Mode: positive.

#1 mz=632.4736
(57.070, 34%) [C4H9+], (71.086, 29%) [C5H11+], (73.065, 4%), (76.908, 3%), (85.101, 20%) [C6H13+], (87.044, 14%) [C4H7O2+], (89.060, 100%), (102.890, 3%), (119.086, 5%) [C9H11+], (121.065, 26%) [C8H9O+], (131.070, 6%) [C6H11O3+], (133.086, 58%), (147.081, 7%) [C10H11O+], (149.097, 6%) [C10H13O+], (150.977, 4%), (165.091, 16%) [C10H13O2+], (171.126, 4%), (177.112, 14%), (201.037, 6%), (209.118, 9%) [C12H17O3+], (289.253, 13%) [C20H33O+], (333.280, 22%) [C22H37O2+], (377.305, 5%), (447.259, 5%), (525.471, 4%), (530.351, 4%)
Assignment: Level 3: related to the [M+NH4]+ ion of Nonoxynol-9, CCCCCCCCCc1ccc(OCCOCCOCCOCCOCCOCCOCCOCCOCCO)cc1, with +CH2 -O (-1.9793 Da). 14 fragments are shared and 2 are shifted. Formula C34H62O9, [M+NH4]+. The formula is firmer than the structure. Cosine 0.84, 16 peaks. Elutes at 6.3 min.

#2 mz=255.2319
(55.055, 42%) [C4H7+], (57.070, 92%) [C4H9+ loss of C12H22O2], (67.055, 26%) [C5H7+ loss of C11H24O2], (69.070, 97%) [C5H9+ loss of C11H22O2], (71.086, 64%) [C5H11+ loss of C11H20O2], (81.070, 90%) [C6H9+ loss of C10H22O2], (83.086, 100%) [C6H11+ loss of C10H20O2], (85.101, 34%) [C6H13+ loss of C10H18O2], (93.070, 41%) [C7H9+ loss of C9H22O2], (95.086, 57%) [C7H11+ loss of C9H20O2], (97.065, 24%) [C6H9O+ loss of C10H22O], (97.101, 85%) [C7H13+ loss of C9H18O2], (99.081, 17%) [C6H11O+ loss of C10H20O], (107.086, 47%) [C8H11+ loss of C8H20O2], (109.101, 46%) [C8H13+ loss of C8H18O2], (111.080, 18%) [C7H11O+ loss of C9H20O], (115.075, 15%) [C6H11O2+ loss of C10H20], (121.101, 58%) [C9H13+ loss of C7H18O2], (123.116, 31%) [C9H15+ loss of C7H16O2], (127.112, 19%) [C8H15O+ loss of C8H16O], (131.086, 17%), (135.117, 65%) [C10H15+ loss of C6H16O2], (137.132, 16%) [C10H17+ loss of C6H14O2], (139.112, 26%) [C9H15O+ loss of C7H16O], (145.102, 29%), (147.117, 17%), (149.132, 48%), (153.127, 23%) [C10H17O+ loss of C6H14O], (159.117, 30%), (163.148, 35%), (167.143, 15%) [C11H19O+ loss of C5H12O], (173.132, 22%), (185.133, 20%), (199.148, 27%), (219.211, 78%) [C16H27+ loss of 2 H2O], (237.221, 43%) [C16H29O+ loss of H2O]
Assignment: The ion is C16H31O2+. (p = 1.00). Elutes at 6.3 min.

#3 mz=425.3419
(57.070, 65%) [C4H9+], (69.070, 53%) [C5H9+], (71.086, 63%) [C5H11+], (81.070, 49%) [C6H9+], (83.086, 30%) [C6H11+], (85.101, 53%) [C6H13+], (93.070, 22%) [C7H9+], (95.086, 43%) [C7H11+], (97.101, 27%) [C7H13+], (105.070, 23%) [C8H9+], (107.086, 22%) [C8H11+], (109.101, 29%) [C8H13+], (121.101, 22%) [C9H13+], (131.085, 23%) [C10H11+], (135.117, 25%) [C10H15+], (145.101, 43%) [C11H13+], (147.117, 24%) [C11H15+], (149.132, 23%) [C11H17+], (157.101, 34%) [C12H13+], (159.117, 31%) [C12H15+], (161.133, 25%) [C12H17+], (165.091, 25%) [C10H13O2+], (183.117, 37%) [C14H15+], (185.132, 50%) [C14H17+], (191.107, 27%) [C12H15O2+], (197.132, 35%) [C15H17+], (199.148, 52%) [C15H19+], (211.148, 30%) [C16H19+], (213.164, 33%) [C16H21+], (225.164, 28%) [C17H21+], (227.179, 23%) [C17H23+ loss of C12H22O2], (239.179, 57%) [C18H23+ loss of C11H22O2], (285.185, 42%) [C19H25O2+ loss of C10H20], (379.336, 77%) [C28H43+ loss of CH2O2], (407.332, 25%), (425.342, 100%) [C29H45O2+ (precursor)]
Assignment: The ion is C29H45O2+. (p = 0.93). Elutes at 6.3 min.

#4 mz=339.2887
(55.055, 18%) [C4H7+], (57.034, 17%) [C3H5O+], (57.070, 16%) [C4H9+], (67.055, 16%) [C5H7+], (69.070, 41%) [C5H9+], (71.049, 2%), (71.086, 10%) [C5H11+], (79.054, 6%) [C6H7+], (81.070, 26%) [C6H9+], (83.086, 34%) [C6H11+], (85.065, 2%) [C5H9O+], (85.101, 6%) [C6H13+], (93.070, 10%) [C7H9+], (95.086, 32%) [C7H11+], (97.065, 5%) [C6H9O+], (97.101, 25%) [C7H13+], (99.080, 2%) [C6H11O+], (107.086, 8%) [C8H11+], (109.101, 17%) [C8H13+], (111.080, 3%) [C7H11O+], (111.117, 7%) [C8H15+], (121.101, 19%) [C9H13+], (123.117, 8%) [C9H15+], (125.097, 3%) [C8H13O+], (125.132, 2%) [C9H17+], (135.117, 15%) [C10H15+], (137.132, 2%) [C10H17+], (139.112, 2%) [C9H15O+], (149.133, 7%) [C11H17+ loss of C10H22O3], (153.128, 2%) [C10H17O+ loss of C11H22O2], (163.148, 3%) [C12H19+ loss of C9H20O3], (165.164, 2%) [C12H21+ loss of C9H18O3], (177.163, 2%) [C13H21+ loss of C8H18O3], (247.242, 5%) [C18H31+ loss of C3H8O3], (265.253, 8%) [C18H33O+ loss of C3H6O2], (339.289, 100%) [C21H39O3+ (precursor)]
Assignment: The ion is C21H39O3+. (p = 1.00). Elutes at 6.3 min.

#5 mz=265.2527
(55.055, 20%) [C4H7+], (57.034, 3%), (57.070, 19%) [C4H9+], (67.055, 32%) [C5H7+ loss of C13H26O], (69.070, 54%) [C5H9+ loss of C13H24O], (71.049, 4%) [C4H7O+ loss of C14H26], (71.086, 12%) [C5H11+ loss of C13H22O], (79.054, 13%) [C6H7+ loss of C12H26O], (81.070, 50%) [C6H9+ loss of C12H24O], (83.086, 51%) [C6H11+ loss of C12H22O], (85.065, 4%) [C5H9O+ loss of C13H24], (85.101, 8%) [C6H13+ loss of C12H20O], (93.070, 23%) [C7H9+ loss of C11H24O], (95.086, 57%) [C7H11+ loss of C11H22O], (97.065, 17%) [C6H9O+ loss of C12H24], (97.101, 44%) [C7H13+ loss of C11H20O], (99.080, 3%) [C6H11O+ loss of C12H22], (107.086, 25%) [C8H11+ loss of C10H22O], (109.101, 34%) [C8H13+ loss of C10H20O], (111.080, 14%) [C7H11O+ loss of C11H22], (111.117, 17%) [C8H15+ loss of C10H18O], (121.101, 67%) [C9H13+ loss of C9H20O], (123.117, 14%) [C9H15+ loss of C9H18O], (125.096, 4%) [C8H13O+ loss of C10H20], (125.132, 3%) [C9H17+ loss of C9H16O], (135.117, 57%) [C10H15+ loss of C8H18O], (137.132, 7%) [C10H17+ loss of C8H16O], (139.112, 4%) [C9H15O+ loss of C9H18], (149.133, 26%) [C11H17+ loss of C7H16O], (151.148, 8%) [C11H19+ loss of C7H14O], (163.148, 10%) [C12H19+ loss of C6H14O], (165.164, 8%) [C12H21+ loss of C6H12O], (177.164, 5%) [C13H21+ loss of C5H12O], (191.179, 4%) [C14H23+ loss of C4H10O], (247.242, 48%) [C18H31+ loss of H2O], (265.253, 100%) [C18H33O+ (precursor)]
Assignment: The ion is C18H33O+. Likely class: Fatty Acyls. (p = 1.00). Elutes at 6.4 min.

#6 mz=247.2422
(55.055, 3%), (57.070, 4%) [C4H9+ loss of C14H22], (67.055, 24%) [C5H7+ loss of C13H24], (69.070, 9%) [C5H9+ loss of C13H22], (71.086, 3%), (79.054, 20%) [C6H7+ loss of C12H24], (81.070, 30%) [C6H9+ loss of C12H22], (83.086, 8%) [C6H11+ loss of C12H20], (93.070, 31%) [C7H9+ loss of C11H22], (95.086, 34%) [C7H11+ loss of C11H20], (97.101, 5%) [C7H13+ loss of C11H18], (107.086, 34%) [C8H11+ loss of C10H20], (109.101, 18%) [C8H13+ loss of C10H18], (121.101, 94%) [C9H13+ loss of C9H18], (123.117, 8%) [C9H15+ loss of C9H16], (135.117, 65%) [C10H15+ loss of C8H16], (137.133, 4%) [C10H17+ loss of C8H14], (149.133, 28%) [C11H17+ loss of C7H14], (151.148, 5%) [C11H19+ loss of C7H12], (163.148, 12%) [C12H19+ loss of C6H12], (165.164, 7%) [C12H21+ loss of C6H10], (177.164, 7%) [C13H21+ loss of C5H10], (191.179, 5%) [C14H23+ loss of C4H8], (205.195, 3%), (247.242, 100%) [C18H31+ (precursor)]
Assignment: The ion is C18H31+. (p = 1.00). Elutes at 6.4 min.

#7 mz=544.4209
(57.070, 30%) [C4H9+], (60.078, 3%), (71.086, 24%) [C5H11+], (85.101, 23%) [C6H13+], (87.044, 8%) [C4H7O2+], (89.060, 100%), (93.070, 4%) [C7H9+], (109.101, 3%), (121.065, 49%) [C8H9O+], (133.086, 58%), (135.080, 4%), (147.080, 6%) [C10H11O+], (165.091, 33%) [C10H13O2+], (177.112, 11%), (209.117, 12%) [C12H17O3+], (239.214, 3%), (271.154, 3%), (289.252, 12%) [C20H33O+], (315.181, 3%), (333.278, 17%), (359.206, 44%) [C18H31O7+ loss of C12H27N], (527.392, 7%)
Assignment: C30H58NO7+; most likely C30H54O7 as [M+NH4]+. No structure assigned. (p = 0.99). Elutes at 6.4 min.

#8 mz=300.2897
(55.055, 35%) [C4H7+], (57.070, 52%) [C4H9+], (67.055, 9%) [C5H7+], (69.070, 88%) [C5H9+], (71.086, 40%) [C5H11+], (72.045, 9%) [C3H6NO+], (79.054, 5%) [C6H7+], (81.070, 32%) [C6H9+], (83.086, 81%) [C6H11+], (85.101, 22%) [C6H13+], (86.060, 10%) [C4H8NO+], (89.060, 6%), (93.070, 7%) [C7H9+], (95.086, 27%) [C7H11+], (97.065, 15%) [C6H9O+], (97.101, 82%) [C7H13+], (100.076, 12%) [C5H10NO+], (107.086, 12%) [C8H11+ loss of C10H27NO2], (109.101, 18%) [C8H13+ loss of C10H25NO2], (111.080, 12%) [C7H11O+ loss of C11H27NO], (111.117, 40%) [C8H15+ loss of C10H23NO2], (114.091, 18%) [C6H12NO+ loss of C12H26O], (121.101, 14%) [C9H13+ loss of C9H25NO2], (123.116, 9%) [C9H15+ loss of C9H23NO2], (125.096, 10%) [C8H13O+ loss of C10H25NO], (125.133, 9%) [C9H17+ loss of C9H21NO2], (128.107, 6%) [C7H14NO+ loss of C11H24O], (135.117, 20%) [C10H15+ loss of C8H23NO2], (149.133, 14%) [C11H17+ loss of C7H21NO2], (153.128, 4%) [C10H17O+ loss of C8H21NO], (163.148, 5%) [C12H19+ loss of C6H19NO2], (191.180, 5%), (247.243, 15%) [C18H31+ loss of 2 H2O + NH3], (265.252, 6%) [C18H33O+ loss of H2O + NH3], (282.280, 32%) [C18H36NO+ loss of H2O], (300.290, 100%) [C18H38NO2+ (precursor)]
Assignment: The ion is C18H38NO2+. Likely class: Fatty Acyls. (p = 1.00). Elutes at 6.4 min.

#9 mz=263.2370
(55.055, 4%) [C4H7+], (57.070, 11%) [C4H9+], (67.055, 28%) [C5H7+ loss of C13H24O], (69.070, 11%) [C5H9+ loss of C13H22O], (71.086, 7%) [C5H11+ loss of C13H20O], (79.054, 7%) [C6H7+ loss of C12H24O], (81.070, 54%) [C6H9+ loss of C12H22O], (83.086, 10%) [C6H11+ loss of C12H20O], (85.065, 5%) [C5H9O+ loss of C13H22], (91.054, 7%) [C7H7+ loss of C11H24O], (93.070, 15%) [C7H9+ loss of C11H22O], (95.085, 60%) [C7H11+ loss of C11H20O], (97.065, 5%) [C6H9O+ loss of C12H22], (97.101, 7%) [C7H13+ loss of C11H18O], (99.080, 5%) [C6H11O+ loss of C12H20], (105.070, 10%) [C8H9+ loss of C10H22O], (107.085, 15%) [C8H11+ loss of C10H20O], (109.101, 42%) [C8H13+ loss of C10H18O], (119.085, 16%) [C9H11+ loss of C9H20O], (121.101, 21%) [C9H13+ loss of C9H18O], (123.117, 20%) [C9H15+ loss of C9H16O], (133.101, 21%) [C10H13+ loss of C8H18O], (135.117, 17%) [C10H15+ loss of C8H16O], (137.132, 10%) [C10H17+ loss of C8H14O], (147.117, 17%) [C11H15+ loss of C7H16O], (149.132, 15%) [C11H17+ loss of C7H14O], (151.148, 6%) [C11H19+ loss of C7H12O], (161.132, 17%) [C12H17+ loss of C6H14O], (163.148, 12%) [C12H19+ loss of C6H12O], (165.164, 8%) [C12H21+ loss of C6H10O], (175.148, 14%) [C13H19+ loss of C5H12O], (177.163, 4%) [C13H21+ loss of C5H10O], (189.164, 8%) [C14H21+ loss of C4H10O], (219.211, 4%) [C16H27+ loss of C2H4O], (245.226, 59%) [C18H29+ loss of H2O], (263.237, 100%) [C18H31O+ (precursor)]
Assignment: The ion is C18H31O+. (p = 1.00). Elutes at 6.4 min.

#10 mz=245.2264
(55.055, 3%) [C4H7+ loss of C14H22], (57.070, 6%) [C4H9+ loss of C14H20], (67.055, 9%) [C5H7+ loss of C13H22], (69.070, 5%) [C5H9+ loss of C13H20], (71.086, 3%) [C5H11+ loss of C13H18], (79.054, 5%) [C6H7+ loss of C12H22], (81.070, 15%) [C6H9+ loss of C12H20], (83.086, 3%) [C6H11+ loss of C12H18], (85.101, 1%) [C6H13+ loss of C12H16], (91.054, 9%) [C7H7+ loss of C11H22], (93.070, 10%) [C7H9+ loss of C11H20], (95.086, 17%) [C7H11+ loss of C11H18], (97.101, 2%) [C7H13+ loss of C11H16], (105.070, 13%) [C8H9+ loss of C10H20], (107.086, 9%) [C8H11+ loss of C10H18], (109.101, 11%) [C8H13+ loss of C10H16], (111.117, 1%), (119.086, 18%) [C9H11+ loss of C9H18], (121.101, 17%) [C9H13+ loss of C9H16], (123.117, 6%) [C9H15+ loss of C9H14], (131.086, 1%), (133.101, 26%) [C10H13+ loss of C8H16], (135.117, 11%) [C10H15+ loss of C8H14], (137.132, 4%) [C10H17+ loss of C8H12], (147.117, 23%) [C11H15+ loss of C7H14], (149.132, 13%) [C11H17+ loss of C7H12], (151.148, 2%) [C11H19+ loss of C7H10], (159.117, 1%), (161.132, 24%) [C12H17+ loss of C6H12], (163.148, 12%) [C12H19+ loss of C6H10], (175.148, 19%) [C13H19+ loss of C5H10], (177.164, 2%) [C13H21+ loss of C5H8], (189.164, 11%) [C14H21+ loss of C4H8], (203.179, 5%) [C15H23+ loss of C3H6], (217.195, 3%) [C16H25+ loss of C2H4], (245.226, 100%) [C18H29+ (precursor)]
Assignment: The ion is C18H29+. May be an in-source fragment. (p = 1.00). Elutes at 6.4 min.

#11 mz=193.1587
(55.055, 2%) [C4H7+ loss of C9H14O], (57.034, 3%) [C3H5O+ loss of C10H16], (57.070, 3%) [C4H9+ loss of C9H12O], (67.055, 9%) [C5H7+ loss of C8H14O], (69.070, 3%) [C5H9+ loss of C8H12O], (71.049, 5%) [C4H7O+ loss of C9H14], (79.054, 5%) [C6H7+ loss of C7H14O], (81.070, 18%) [C6H9+ loss of C7H12O], (83.049, 4%) [C5H7O+ loss of C8H14], (83.086, 4%) [C6H11+ loss of C7H10O], (85.065, 4%) [C5H9O+ loss of C8H12], (91.054, 7%) [C7H7+ loss of C6H14O], (93.070, 14%) [C7H9+ loss of C6H12O], (95.086, 36%) [C7H11+ loss of C6H10O], (97.065, 4%) [C6H9O+ loss of C7H12], (99.081, 3%) [C6H11O+ loss of C7H10], (105.070, 11%) [C8H9+ loss of C5H12O], (107.086, 13%) [C8H11+ loss of C5H10O], (109.065, 3%) [C7H9O+ loss of C6H12], (109.101, 21%) [C8H13+ loss of C5H8O], (111.080, 4%) [C7H11O+ loss of C6H10], (119.086, 22%) [C9H11+ loss of C4H10O], (121.101, 10%) [C9H13+ loss of C4H8O], (123.080, 4%) [C8H11O+ loss of C5H10], (123.117, 3%) [C9H15+ loss of C4H6O], (133.101, 28%) [C10H13+ loss of C3H8O], (135.117, 14%) [C10H15+ loss of C3H6O], (137.096, 5%) [C9H13O+ loss of C4H8], (147.117, 14%) [C11H15+ loss of C2H6O], (149.133, 15%) [C11H17+ loss of C2H4O], (151.112, 2%) [C10H15O+ loss of C3H6], (165.128, 2%), (175.148, 74%) [C13H19+ loss of H2O], (193.159, 100%) [C13H21O+ (precursor)]
Assignment: Level 3: related to the [M+H-2H2O]+ ion of 12-Hydroxy lauric acid, O=C(O)CCCCCCCCCCCO, with +C (+12.0000 Da). 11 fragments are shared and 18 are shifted. Ion formula C13H21O+. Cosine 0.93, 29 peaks. Elutes at 6.4 min.

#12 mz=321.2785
(55.055, 24%) [C4H7+], (57.070, 8%) [C4H9+], (67.055, 71%) [C5H7+], (69.034, 9%) [C4H5O+], (69.070, 34%) [C5H9+], (79.055, 30%) [C6H7+], (81.034, 18%) [C5H5O+], (81.070, 83%) [C6H9+], (83.086, 33%) [C6H11+], (87.044, 29%) [C4H7O2+], (91.054, 17%) [C7H7+], (93.070, 32%) [C7H9+], (95.049, 16%) [C6H7O+], (95.086, 100%) [C7H11+], (97.065, 9%) [C6H9O+], (97.101, 17%) [C7H13+], (105.070, 16%) [C8H9+], (107.085, 31%) [C8H11+], (109.101, 40%) [C8H13+], (113.060, 58%) [C6H9O2+], (119.086, 21%) [C9H11+], (121.101, 38%) [C9H13+], (123.117, 20%) [C9H15+ loss of C12H22O2], (131.086, 10%) [C10H11+ loss of C11H26O2], (133.101, 22%) [C10H13+ loss of C11H24O2], (135.117, 28%) [C10H15+ loss of C11H22O2], (145.101, 9%) [C11H13+ loss of C10H24O2], (147.117, 8%) [C11H15+ loss of C10H22O2], (149.133, 13%) [C11H17+ loss of C10H20O2], (159.117, 13%) [C12H15+ loss of C9H22O2], (161.133, 9%) [C12H17+ loss of C9H20O2], (173.132, 7%) [C13H17+ loss of C8H20O2], (177.164, 7%) [C13H21+ loss of C8H16O2], (303.270, 11%), (307.084, 8%), (321.280, 52%) [C21H37O2+ (precursor)]
Assignment: The ion is C21H37O2+. (p = 1.00). Elutes at 6.5 min.

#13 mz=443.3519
(55.055, 3%), (57.070, 3%), (67.055, 2%), (69.070, 8%) [C5H9+], (71.086, 3%), (81.070, 9%) [C6H9+], (83.086, 5%) [C6H11+], (85.101, 2%), (93.070, 4%), (95.086, 10%) [C7H11+], (97.101, 4%) [C7H13+], (105.070, 2%), (107.085, 5%) [C8H11+], (109.101, 8%) [C8H13+], (119.085, 3%), (121.101, 5%) [C9H13+], (123.117, 5%) [C9H15+], (133.101, 3%), (135.117, 4%), (137.133, 2%), (145.102, 2%), (147.117, 4%), (149.096, 100%) [C10H13O+], (149.133, 5%) [C11H17+], (159.117, 2%), (161.133, 3%), (163.148, 2%), (165.091, 5%) [C10H13O2+], (173.133, 2%), (175.148, 2%), (189.091, 2%), (191.179, 3%), (425.336, 6%)
Assignment: The ion is C29H47O3+. (p = 0.99). Elutes at 6.5 min.

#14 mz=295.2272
(55.018, 6%) [C3H3O+], (55.055, 6%) [C4H7+], (57.070, 6%) [C4H9+], (67.055, 17%) [C5H7+], (69.070, 8%) [C5H9+], (71.049, 5%) [C4H7O+], (71.086, 6%) [C5H11+], (79.055, 6%) [C6H7+], (81.070, 14%) [C6H9+], (83.086, 9%) [C6H11+], (85.101, 7%) [C6H13+], (87.044, 10%) [C4H7O2+], (93.070, 12%) [C7H9+], (95.049, 22%) [C6H7O+], (95.086, 20%) [C7H11+], (97.065, 4%) [C6H9O+ loss of C12H22O2], (97.101, 12%) [C7H13+ loss of C11H18O3], (99.080, 6%) [C6H11O+ loss of C12H20O2], (105.070, 7%) [C8H9+ loss of C10H22O3], (107.086, 7%) [C8H11+ loss of C10H20O3], (109.101, 13%) [C8H13+ loss of C10H18O3], (111.080, 6%) [C7H11O+ loss of C11H20O2], (113.060, 100%) [C6H9O2+ loss of C12H22O], (113.096, 5%) [C7H13O+ loss of C11H18O2], (119.085, 5%) [C9H11+ loss of C9H20O3], (121.101, 6%) [C9H13+ loss of C9H18O3], (123.117, 5%) [C9H15+ loss of C9H16O3], (125.096, 6%) [C8H13O+ loss of C10H18O2], (133.101, 7%) [C10H13+ loss of C8H18O3], (147.117, 6%) [C11H15+ loss of C7H16O3], (151.112, 10%) [C10H15O+ loss of C8H16O2], (161.133, 4%), (165.127, 10%) [C11H17O+ loss of C7H14O2], (179.143, 6%) [C12H19O+ loss of C6H12O2], (277.216, 26%) [C18H29O2+ loss of H2O], (295.228, 25%) [C18H31O3+ (precursor)]
Assignment: The ion is C18H31O3+. (p = 1.00). Elutes at 6.5 min.
Candidates for C18H30O3 [M+H]+, with the chance of each: (3-oxocyclohexen-1-yl) dodecanoate, CCCCCCCCCCCC(=O)OC1=CC(=O)CCC1 (19%); CCCCCCCCCCCC(=O)C1=C(O)CCCC1=O (in silico) (3%); none of these (78%)

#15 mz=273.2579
(55.055, 2%) [C4H7+], (57.070, 6%) [C4H9+], (67.055, 4%) [C5H7+], (69.070, 14%) [C5H9+], (79.054, 3%) [C6H7+ loss of C14H26], (81.070, 28%) [C6H9+ loss of C14H24], (83.086, 7%) [C6H11+ loss of C14H22], (91.054, 2%) [C7H7+ loss of C13H26], (93.070, 12%) [C7H9+ loss of C13H24], (95.086, 37%) [C7H11+ loss of C13H22], (97.101, 6%) [C7H13+ loss of C13H20], (105.070, 7%) [C8H9+ loss of C12H24], (107.086, 21%) [C8H11+ loss of C12H22], (109.101, 31%) [C8H13+ loss of C12H20], (111.117, 3%) [C8H15+ loss of C12H18], (119.086, 9%) [C9H11+ loss of C11H22], (121.101, 28%) [C9H13+ loss of C11H20], (123.117, 28%) [C9H15+ loss of C11H18], (133.101, 7%) [C10H13+ loss of C10H20], (135.117, 23%) [C10H15+ loss of C10H18], (137.132, 10%) [C10H17+ loss of C10H16], (147.117, 12%) [C11H15+ loss of C9H18], (149.133, 41%) [C11H17+ loss of C9H16], (151.148, 6%) [C11H19+ loss of C9H14], (161.132, 17%) [C12H17+ loss of C8H16], (163.148, 28%) [C12H19+ loss of C8H14], (165.164, 3%) [C12H21+ loss of C8H12], (175.148, 12%) [C13H19+ loss of C7H14], (177.164, 18%) [C13H21+ loss of C7H12], (189.163, 19%) [C14H21+ loss of C6H12], (191.180, 8%) [C14H23+ loss of C6H10], (203.179, 15%) [C15H23+ loss of C5H10], (217.195, 24%) [C16H25+ loss of C4H8], (231.210, 4%) [C17H27+ loss of C3H6], (255.211, 1%), (273.258, 100%) [C20H33+ (precursor)]
Assignment: The ion is C20H33+. (p = 1.00). Elutes at 6.5 min.

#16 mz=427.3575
(57.070, 8%) [C4H9+], (69.070, 18%) [C5H9+], (71.086, 7%) [C5H11+], (81.070, 14%) [C6H9+], (83.086, 15%) [C6H11+], (93.070, 6%) [C7H9+], (95.086, 22%) [C7H11+], (97.065, 10%) [C6H9O+], (97.101, 9%) [C7H13+], (107.086, 12%) [C8H11+], (109.101, 17%) [C8H13+], (119.086, 13%) [C9H11+], (121.101, 15%) [C9H13+], (123.117, 10%) [C9H15+], (133.101, 13%) [C10H13+], (135.117, 12%) [C10H15+], (147.117, 12%) [C11H15+], (149.132, 9%) [C11H17+], (159.117, 11%) [C12H15+], (161.132, 11%) [C12H17+], (163.148, 10%) [C12H19+], (165.091, 100%) [C10H13O2+], (173.132, 6%) [C13H17+], (175.148, 21%) [C13H19+], (177.164, 21%) [C13H21+], (187.148, 12%) [C14H19+], (189.164, 20%) [C14H21+], (191.107, 9%) [C12H15O2+], (193.159, 7%) [C13H21O+], (201.164, 26%) [C15H21+], (203.180, 9%) [C15H23+], (205.123, 12%) [C13H17O2+], (207.174, 6%) [C14H23O+], (215.180, 20%) [C16H23+], (409.346, 28%) [C29H45O+ loss of H2O], (427.359, 29%) [C29H47O2+ (precursor)]
Assignment: The ion is C29H47O2+. (p = 0.99). Elutes at 6.6 min.

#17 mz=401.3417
(57.070, 3%), (71.086, 3%), (97.101, 2%), (111.117, 3%), (137.060, 100%) [C8H9O2+], (151.076, 5%) [C9H11O2+], (163.075, 19%) [C10H11O2+], (177.091, 13%) [C11H13O2+], (191.107, 14%) [C12H15O2+], (401.346, 3%)
Assignment: The ion is C27H45O2+. (p = 0.99). Elutes at 6.6 min.
Candidates for C27H44O2 [M+H]+, with the chance of each: CC(=CCCC1(C)CCc2cc(O)cc(C)c2O1)CCCC(C)CCCC(C)C (30%); none of these (70%)

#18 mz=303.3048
(55.055, 6%) [C4H7+], (57.070, 11%) [C4H9+], (67.055, 21%) [C5H7+], (69.070, 12%) [C5H9+], (71.086, 5%) [C5H11+], (79.054, 10%) [C6H7+], (81.070, 34%) [C6H9+], (83.086, 14%) [C6H11+], (85.101, 4%) [C6H13+], (93.070, 23%) [C7H9+], (95.086, 41%) [C7H11+], (97.101, 11%) [C7H13+], (107.086, 25%) [C8H11+ loss of C14H28], (109.101, 25%) [C8H13+ loss of C14H26], (111.117, 4%) [C8H15+ loss of C14H24], (121.101, 45%) [C9H13+ loss of C13H26], (123.117, 14%) [C9H15+ loss of C13H24], (125.132, 1%), (135.117, 40%) [C10H15+ loss of C12H24], (137.132, 9%) [C10H17+ loss of C12H22], (149.133, 27%) [C11H17+ loss of C11H22], (151.149, 3%) [C11H19+ loss of C11H20], (163.148, 18%) [C12H19+ loss of C10H20], (165.164, 3%) [C12H21+ loss of C10H18], (177.164, 14%) [C13H21+ loss of C9H18], (179.180, 3%) [C13H23+ loss of C9H16], (191.179, 10%) [C14H23+ loss of C8H16], (193.195, 2%), (205.195, 7%) [C15H25+ loss of C7H14], (207.211, 3%) [C15H27+ loss of C7H12], (219.211, 6%) [C16H27+ loss of C6H12], (221.225, 2%), (233.226, 6%) [C17H29+ loss of C5H10], (247.243, 5%) [C18H31+ loss of C4H8], (261.258, 2%), (303.305, 100%) [C22H39+ (precursor)]
Assignment: The ion is C22H39+. (p = 0.98). Elutes at 6.7 min.

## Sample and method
Source: Homo sapiens
Mass spectrometer: Q Exactive
Time: day 20
Treatment: bacteriophage therapy with antibiotics
Method: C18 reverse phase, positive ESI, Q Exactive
Material: feces swab
Extract: ethanol-water (9:1)
Clinical group: Staphylococcus aureus device infection
Dataset: Bacteriophage
Keywords: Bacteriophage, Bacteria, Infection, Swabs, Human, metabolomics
